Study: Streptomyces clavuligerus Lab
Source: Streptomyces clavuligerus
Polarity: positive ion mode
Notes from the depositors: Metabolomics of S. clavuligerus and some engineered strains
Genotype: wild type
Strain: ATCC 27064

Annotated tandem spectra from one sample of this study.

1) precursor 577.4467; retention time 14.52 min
50-100%	541.426 [C35H57O4+ (loss of 2 H2O)] 109.102 [C8H13+] 95.086 [C7H11+] 81.070 [C6H9+] 123.117 [C9H15+]
15-50%	93.070 [C7H9+] 107.086 [C8H11+] 121.101 [C9H13+] 397.348 [C28H45O+ (loss of C7H16O5)] 153.055 [C8H9O3+] 133.101 [C10H13+] 433.331 [C27H45O4+ (loss of C8H16O2)] 83.086 [C6H11+] 147.117 [C11H15+] 79.055 [C6H7+] 91.055 [C7H7+] 119.086 [C9H11+] 105.070 [C8H9+] 419.316 [C26H43O4+ (loss of C9H18O2)] 135.117 [C10H15+] 97.102 [C7H13+] 161.133 [C12H17+] 137.060 [C8H9O2+] 263.201 [C17H27O2+] 151.039 [C8H7O3+]
4-15%	145.101 [C11H13+] 217.195 [C16H25+] 131.086 [C10H11+]
Best ion formula, uncertain: C35H61O6+.

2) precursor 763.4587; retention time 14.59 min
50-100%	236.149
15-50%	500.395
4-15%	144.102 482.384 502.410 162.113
Not annotated.

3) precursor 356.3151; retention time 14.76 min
50-100%	338.305 [C21H40NO2+ (loss of H2O)]
15-50%	100.040 [C4H6NO2+]
4-15%	356.316 [C21H42NO3+ precursor] 72.045 [C3H6NO+] 256.300 [C17H38N+ (loss of C4H4O3)] 71.086 [C5H11+] 85.102 [C6H13+]
Best ion formula, uncertain: C21H42NO3+.

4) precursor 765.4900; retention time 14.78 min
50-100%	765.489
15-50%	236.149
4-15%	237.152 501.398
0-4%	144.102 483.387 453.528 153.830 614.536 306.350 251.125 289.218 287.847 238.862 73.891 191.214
Unassigned.

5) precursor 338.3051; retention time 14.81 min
50-100%	83.086 [C6H11+] 97.102 [C7H13+] 338.304 [C21H40NO2+ precursor] 95.086 [C7H11+] 81.070 [C6H9+] 321.315
15-50%	71.086 [C5H11+] 303.304 111.117 [C8H15+] 135.117 [C10H15+] 100.040 109.102 [C8H13+] 121.101 [C9H13+] 85.102 [C6H13+] 149.132 [C11H17+ (loss of C10H23NO2)] 93.070 [C7H9+] 114.092 [C6H12NO+] 97.065 [C6H9O+] 100.076 [C5H10NO+] 107.086 [C8H11+] 111.081 [C7H11O+] 123.117 [C9H15+] 163.148 [C12H19+ (loss of C9H21NO2)] 128.107 [C7H14NO+] 125.096 [C8H13O+]
4-15%	79.055 [C6H7+] 86.061 [C4H8NO+] 72.045 [C3H6NO+]
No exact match. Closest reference: FA 18:1 amide ([M+H]+ 282.2791), shifted by +56.0262 (+C3H4O). Formula C21H39NO2, [M+H]+. The link is tentative. Possibly an in-source product of 3.

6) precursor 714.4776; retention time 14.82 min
50-100%	435.311 [C26H43O5+] 125.096 [C8H13O+] 149.096 [C10H13O+]
15-50%	107.086 [C8H11+] 661.430 [C38H61O9+ (loss of 2 H2O + NH3)] 123.081 [C8H11O+] 643.420 [C38H59O8+ (loss of H9NO3)] 417.300 [C26H41O4+] 265.180 [C16H25O3+]
4-15%	167.107 [C10H15O2+] 247.169 [C16H23O2+] 293.211 [C18H29O3+] 139.075 [C8H11O2+] 163.112 [C11H15O+] 109.065 [C7H9O+] 95.086 [C7H11+] 209.117 [C12H17O3+] 109.102 [C8H13+] 165.128 [C11H17O+] 121.101 [C9H13+] 275.201 [C18H27O2+] 93.070 [C7H9+] 135.081 [C9H11O+] 111.081 [C7H11O+] 127.112 [C8H15O+] 83.086 [C6H11+] 399.290 157.086 [C8H13O3+]
Ion C38H68NO11+, likely [M+NH4]+ of C38H64O11; structure open.

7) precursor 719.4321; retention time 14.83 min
50-100%	719.433 [C38H64NaO11+ precursor]
15-50%	701.423 [C38H62NaO10+ (loss of H2O)]
4-15%	223.094 [C10H16NaO4+] 475.303 [C26H44NaO6+] 267.120 [C12H20NaO5+]
0-4%	675.444 [C37H64NaO9+ (loss of CO2)] 457.293 [C26H42NaO5+] 657.433 [C37H62NaO8+ (loss of CH2O3)] 493.315
Ion C38H64NaO11+, likely [M+Na]+ of C38H64O11; structure open.

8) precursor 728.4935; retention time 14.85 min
50-100%	149.096 [C10H13O+] 643.421 [C38H59O8+ (loss of CH11NO3)] 107.086 [C8H11+] 125.096 [C8H13O+] 153.091 [C9H13O2+]
15-50%	123.081 [C8H11O+] 625.409 [C38H57O7+ (loss of CH13NO4)] 661.430 [C38H61O9+ (loss of CH9NO2)] 728.491 [C39H70NO11+ precursor] 167.107 [C10H15O2+] 135.081 [C9H11O+] 171.102 [C9H15O3+] 447.309 121.101 [C9H13+] 93.070 [C7H9+] 109.102 [C8H13+] 317.211 [C20H29O3+] 111.081 [C7H11O+] 95.086 [C7H11+] 133.101 [C10H13+] 251.164 [C15H23O3+] 233.154 [C15H21O2+] 119.086 [C9H11+] 137.096 [C9H13O+] 109.065 [C7H9O+] 147.117 [C11H15+] 429.299 81.070 [C6H9+]
Ion C39H70NO11+, likely [M+NH4]+ of C39H66O11; structure open.
Candidates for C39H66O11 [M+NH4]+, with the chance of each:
0.05 O-Demethylabierixin, CC(=CC(C)C(=O)O)CCC(O)CC1CC(O)C(C)C2(O1)OC(C)(C1CCC(C)(C3OC(C4OC(O)(CO)C(C)CC4C)CC3C)O1)CC2C
0.04 C=CCOC(=O)C(C)C(OC)C(C)C1OC2(CCC(C)(C3CCC(CC)(C4OC(C5OC(O)(CO)C(C)CC5C)CC4C)O3)O2)CC(O)C1C
0.03 CC1CC(C)C(O)(CO)OC1C1CC(C)C(C2(C)CCC(C3(C)CC(C)C4(OC(CC5CCC(C)C(C(C)C(=O)O)O5)CC(O)C4C)O3)O2)O1 (in silico)
0.88 something else

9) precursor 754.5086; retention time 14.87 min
50-100%	185.117 [C10H17O3+] 107.086 [C8H11+] 153.091 [C9H13O2+] 263.164 [C16H23O3+] 139.075 [C8H11O2+]
15-50%	125.096 [C8H13O+] 669.436 [C40H61O8+ (loss of CH11NO3)] 165.091 [C10H13O2+] 123.081 [C8H11O+] 687.447 [C40H63O9+ (loss of CH9NO2)] 111.081 [C7H11O+] 95.086 [C7H11+] 135.081 [C9H11O+] 405.263 [C24H37O5+] 167.107 [C10H15O2+] 139.112 [C9H15O+] 705.458 [C40H65O10+ (loss of CH7NO)] 141.091 [C8H13O2+] 459.311 [C28H43O5+] 477.320 [C28H45O6+] 93.070 [C7H9+] 251.164 [C15H23O3+] 445.295 [C27H41O5+] 81.070 [C6H9+] 347.222 [C21H31O4+]
4-15%	237.149 [C14H21O3+] 137.096 [C9H13O+] 109.101 [C8H13+]
Ion C41H72NO11+, likely [M+NH4]+ of C41H68O11; structure open.

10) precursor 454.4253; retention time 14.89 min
50-100%	408.420 [C27H54NO+ (loss of CH2O2)] 172.206 [C11H26N+]
4-15%	436.416 [C28H54NO2+ (loss of H2O)] 158.190 [C10H24N+] 454.425 [C28H56NO3+ precursor] 71.086 [C5H11+] 85.102 [C6H13+] 236.237 [C16H30N+] 187.037 83.086 [C6H11+] 95.086 [C7H11+] 237.222 [C16H29O+] 97.102 [C7H13+] 219.211 [C16H27+] 81.070 [C6H9+] 121.101 [C9H13+] 135.117 [C10H15+]
Ion C28H56NO3+, likely [M+H]+ of C28H55NO3; structure open. Class: Fatty Acyls.

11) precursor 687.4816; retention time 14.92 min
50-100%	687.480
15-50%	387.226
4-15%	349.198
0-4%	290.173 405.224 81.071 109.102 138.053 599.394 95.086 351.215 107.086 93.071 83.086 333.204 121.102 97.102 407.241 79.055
No annotation.

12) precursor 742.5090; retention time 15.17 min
50-100%	167.107 [C10H15O2+] 125.096 [C8H13O+] 107.086 [C8H11+]
15-50%	149.096 [C10H13O+] 153.091 [C9H13O2+] 657.436 [C39H61O8+ (loss of CH11NO3)] 123.081 [C8H11O+] 265.180 [C16H25O3+] 109.065 [C7H9O+] 109.102 [C8H13+] 675.447 [C39H63O9+ (loss of CH9NO2)] 171.102 [C9H15O3+] 742.508 [C40H72NO11+ precursor] 93.070 [C7H9+] 95.086 [C7H11+] 135.080 [C9H11O+] 121.101 [C9H13+]
4-15%	133.101 [C10H13+] 461.324 449.288 97.102 [C7H13+] 639.425 [C39H59O7+ (loss of CH13NO4)] 247.169 [C16H23O2+] 111.081 [C7H11O+] 81.070 [C6H9+] 137.096 [C9H13O+] 177.127 [C12H17O+] 141.091 [C8H13O2+]
[M+NH4]+ of C40H68O11: Nigericin, COC1CC(CC2CCC(C)C(C(C)C(=O)O)O2)OC2(OC(C)(C3CCC(C)(C4OC(C5OC(O)(CO)C(C)CC5C)CC4C)O3)CC2C)C1C, or an isomer much like it.
Candidates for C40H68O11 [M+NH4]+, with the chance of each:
0.40 Nigericin, COC1CC(CC2CCC(C)C(C(C)C(=O)O)O2)OC2(OC(C)(C3CCC(C)(C4OC(C5OC(O)(CO)C(C)CC5C)CC4C)O3)CC2C)C1C
0.12 Abierixin, COC1CC(CC(O)CCC(C)C=C(C)C(=O)O)OC2(OC(C)(C3CCC(C)(C4OC(C5OC(O)(CO)C(C)CC5C)CC4C)O3)CC2C)C1C
0.04 CC1CC(C)C(O)(CO)OC1C1CC(C)C(C2(C)CCC(C3(C)CC(C)C4(OC(CC5CCC(C)C(C(C)C(=O)O)O5)CC(CO)C4C)O3)O2)O1
0.44 something else
